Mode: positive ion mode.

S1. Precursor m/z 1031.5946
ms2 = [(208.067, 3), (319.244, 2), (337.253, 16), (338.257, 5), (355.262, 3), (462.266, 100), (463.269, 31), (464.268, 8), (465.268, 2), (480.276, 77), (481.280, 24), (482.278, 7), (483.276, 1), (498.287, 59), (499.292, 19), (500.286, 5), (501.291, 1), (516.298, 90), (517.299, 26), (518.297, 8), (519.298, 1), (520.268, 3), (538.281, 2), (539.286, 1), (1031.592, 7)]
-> The ion is C52H91N2O14S2+. RT = 264 s

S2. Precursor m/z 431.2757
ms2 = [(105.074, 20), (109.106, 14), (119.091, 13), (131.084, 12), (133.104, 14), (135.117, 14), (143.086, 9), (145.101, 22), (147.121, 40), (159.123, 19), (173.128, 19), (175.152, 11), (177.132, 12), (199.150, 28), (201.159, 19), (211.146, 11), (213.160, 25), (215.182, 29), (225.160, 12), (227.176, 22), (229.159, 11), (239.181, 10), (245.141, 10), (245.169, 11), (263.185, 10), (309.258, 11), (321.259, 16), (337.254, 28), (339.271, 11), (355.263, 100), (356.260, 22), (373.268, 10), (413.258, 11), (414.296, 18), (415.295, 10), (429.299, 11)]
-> The ion is C24H40NaO5+. RT = 324 s.
Fragment ions: 135.117 = C10H15+; 143.086 = C11H11+; 145.101 = C11H13+; 199.150 = C15H19+; 215.182 = C16H23+; 245.141 = C12H21O5+; 263.185 = C13H27O5+; 339.271 = C24H35O+ loss of H5NaO4

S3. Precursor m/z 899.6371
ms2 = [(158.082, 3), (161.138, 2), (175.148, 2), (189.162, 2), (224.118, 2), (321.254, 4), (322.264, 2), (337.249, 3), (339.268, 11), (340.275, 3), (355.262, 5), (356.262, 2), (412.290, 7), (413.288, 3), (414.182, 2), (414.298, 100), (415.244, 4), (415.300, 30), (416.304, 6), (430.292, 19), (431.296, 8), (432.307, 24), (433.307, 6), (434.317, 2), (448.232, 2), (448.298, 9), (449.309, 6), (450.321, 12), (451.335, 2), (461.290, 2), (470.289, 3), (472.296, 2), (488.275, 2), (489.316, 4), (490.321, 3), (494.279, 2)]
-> The ion is C52H87N2O10+. RT = 303 s.
Fragment ions: 433.307 = C25H41N2O4+
Ranked candidates for C26H43NO5 [2M+H]+: Glycoursodeoxycholic acid, CC(CCC(=O)NCC(=O)O)C1CCC2C3C(O)CC4CC(O)CCC4(C)C3CCC12C: 0.30; glycodeoxycholic acid, CC(CCC(=O)NCC(=O)O)C1CCC2C3CCC4CC(O)CCC4(C)C3CC(O)C12C: 0.06; Glycohyodeoxycholic acid, CC(CCC(=O)NCC(=O)O)C1CCC2C3CC(O)C4CC(O)CCC4(C)C3CCC12C: 0.05; other: 0.59

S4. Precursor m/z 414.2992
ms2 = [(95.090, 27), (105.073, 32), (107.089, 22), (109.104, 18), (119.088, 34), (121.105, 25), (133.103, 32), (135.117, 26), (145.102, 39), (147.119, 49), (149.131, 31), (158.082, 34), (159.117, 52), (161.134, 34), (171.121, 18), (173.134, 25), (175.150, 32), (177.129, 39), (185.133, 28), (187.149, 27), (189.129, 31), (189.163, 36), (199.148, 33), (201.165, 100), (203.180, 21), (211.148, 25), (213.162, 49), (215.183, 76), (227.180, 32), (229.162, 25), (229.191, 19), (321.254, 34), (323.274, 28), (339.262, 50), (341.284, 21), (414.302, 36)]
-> The ion is C26H40NO3+. Class: Steroids and steroid derivatives. May be an in-source fragment. RT = 301 s.
Fragment ions: 133.103 = C10H13+; 135.117 = C10H15+; 145.102 = C11H13+; 158.082 = C7H12NO3+; 159.117 = C12H15+; 161.134 = C12H17+; 173.134 = C13H17+; 175.150 = C13H19+; 177.129 = C12H17O+; 185.133 = C14H17+; 187.149 = C14H19+; 189.129 = C13H17O+; 189.163 = C14H21+; 199.148 = C15H19+; 201.165 = C15H21+; 203.180 = C15H23+; 211.148 = C16H19+; 227.180 = C17H23+; 323.274 = C24H35+ loss of C2H5NO3; 341.284 = C24H37O+ loss of C2H3NO2; 414.302 = precursor

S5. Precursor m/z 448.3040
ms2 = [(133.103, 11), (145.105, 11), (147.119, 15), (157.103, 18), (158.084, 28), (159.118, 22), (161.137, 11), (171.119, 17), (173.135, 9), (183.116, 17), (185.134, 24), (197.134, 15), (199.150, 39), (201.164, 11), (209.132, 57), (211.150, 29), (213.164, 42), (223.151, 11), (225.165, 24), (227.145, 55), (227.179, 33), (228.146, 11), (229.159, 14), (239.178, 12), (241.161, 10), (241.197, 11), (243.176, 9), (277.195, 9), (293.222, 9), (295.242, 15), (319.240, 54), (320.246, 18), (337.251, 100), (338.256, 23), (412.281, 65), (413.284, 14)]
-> The ion is C26H42NO5+. RT = 272 s.
Fragment ions: 133.103 = C10H13+; 157.103 = C12H13+; 159.118 = C12H15+; 171.119 = C13H15+; 183.116 = C14H15+; 185.134 = C14H17+; 197.134 = C15H17+; 199.150 = C15H19+; 201.164 = C15H21+; 209.132 = C16H17+; 211.150 = C16H19+; 213.164 = C16H21+; 225.165 = C17H21+; 227.145 = C16H19O+; 227.179 = C17H23+; 229.159 = C16H21O+; 239.178 = C18H23+; 241.161 = C17H21O+; 241.197 = C18H25+; 243.176 = C17H23O+; 295.242 = C22H31+; 319.240 = C24H31+; 337.251 = C24H33O+

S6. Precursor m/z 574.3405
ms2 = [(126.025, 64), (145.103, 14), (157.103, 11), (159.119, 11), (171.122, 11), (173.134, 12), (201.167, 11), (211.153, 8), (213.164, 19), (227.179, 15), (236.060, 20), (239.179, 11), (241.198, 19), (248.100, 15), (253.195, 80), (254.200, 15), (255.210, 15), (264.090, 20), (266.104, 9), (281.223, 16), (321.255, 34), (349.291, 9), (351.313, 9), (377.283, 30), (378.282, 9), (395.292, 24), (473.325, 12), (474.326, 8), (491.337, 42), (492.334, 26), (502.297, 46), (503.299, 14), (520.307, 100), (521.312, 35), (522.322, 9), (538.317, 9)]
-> CC(CCC(O)C(C)C(=O)NCCS(=O)(=O)O)C1CCC2C3C(O)CC4CC(O)CCC4(C)C3CC(O)C12C or a close isomer (C29H51NO8S, [M+H]+). RT = 270 s.
Fragment ions: 157.103 = C12H13+; 159.119 = C9H19S+; 171.122 = C10H19S+; 173.134 = C13H17+; 201.167 = C12H25S+; 211.153 = C13H23S+; 213.164 = C16H21+; 227.179 = C17H23+; 236.060 = C8H14NO5S+; 239.179 = C18H23+; 253.195 = C19H25+; 255.210 = C19H27+; 264.090 = C10H18NO5S+; 377.283 = C27H37O+; 395.292 = C27H39O2+; 473.325 = C29H45O5+; 538.317 = C29H48NO6S+ loss of 2 H2O
Ranked candidates for C29H51NO8S [M+H]+: CC(CCC(O)C(C)C(=O)NCCS(=O)(=O)O)C1CCC2C3C(O)CC4CC(O)CCC4(C)C3CC(O)C12C: 0.29; other: 0.71

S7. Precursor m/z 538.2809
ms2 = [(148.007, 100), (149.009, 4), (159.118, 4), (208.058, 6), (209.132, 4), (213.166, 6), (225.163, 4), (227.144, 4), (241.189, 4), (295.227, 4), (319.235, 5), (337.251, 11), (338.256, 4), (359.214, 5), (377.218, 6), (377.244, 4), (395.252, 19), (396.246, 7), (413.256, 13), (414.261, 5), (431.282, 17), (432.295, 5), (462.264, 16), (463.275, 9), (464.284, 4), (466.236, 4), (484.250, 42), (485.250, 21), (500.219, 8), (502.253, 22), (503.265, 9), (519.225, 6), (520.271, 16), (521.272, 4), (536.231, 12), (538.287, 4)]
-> The ion is C26H45NNaO7S+. RT = 240 s.
Fragment ions: 148.007 = C4H6NO3S+; 159.118 = C12H15+; 208.058 = C8H11NNaO4+; 377.218 = C22H33O3S+; 396.246 = C18H38NO6S+; 462.264 = C24H41NNaO4S+ loss of C2H4O3; 520.271 = C26H43NNaO6S+ loss of H2O; 538.287 = precursor

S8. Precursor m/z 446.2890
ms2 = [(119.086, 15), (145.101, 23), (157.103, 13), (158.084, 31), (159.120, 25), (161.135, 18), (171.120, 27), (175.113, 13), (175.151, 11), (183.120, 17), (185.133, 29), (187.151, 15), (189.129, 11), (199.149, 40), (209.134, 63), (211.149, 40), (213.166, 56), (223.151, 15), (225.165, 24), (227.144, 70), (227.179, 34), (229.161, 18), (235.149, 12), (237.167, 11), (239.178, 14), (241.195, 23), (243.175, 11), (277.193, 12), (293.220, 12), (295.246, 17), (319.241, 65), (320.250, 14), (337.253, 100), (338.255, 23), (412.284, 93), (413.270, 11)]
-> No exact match. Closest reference: glycocholic acid, CC(CCC(=O)NCC(=O)O)C1CCC2C3C(O)CC4CC(O)CCC4(C)C3CC(O)C12C ([M+H-H2O]+ 448.3057), shifted by -2.0157 (-H2). That gives C26H40NO5+. RT = 271 s.
Fragment ions: 119.086 = C9H11+; 145.101 = C11H13+; 157.103 = C12H13+; 161.135 = C12H17+; 185.133 = C14H17+; 189.129 = C13H17O+; 199.149 = C15H19+; 209.134 = C16H17+; 211.149 = C16H19+; 213.166 = C16H21+; 223.151 = C17H19+; 225.165 = C17H21+; 227.144 = C16H19O+; 227.179 = C17H23+; 229.161 = C16H21O+; 235.149 = C18H19+; 241.195 = C18H25+; 243.175 = C17H23O+; 295.246 = C22H31+; 319.241 = C24H31+; 337.253 = C24H33O+

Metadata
Source given for the study: animalia
MS platform: maXis
Preparation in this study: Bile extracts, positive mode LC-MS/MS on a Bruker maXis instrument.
Method: positive mode LC-MS/MS, maXis
Material: bile
Study: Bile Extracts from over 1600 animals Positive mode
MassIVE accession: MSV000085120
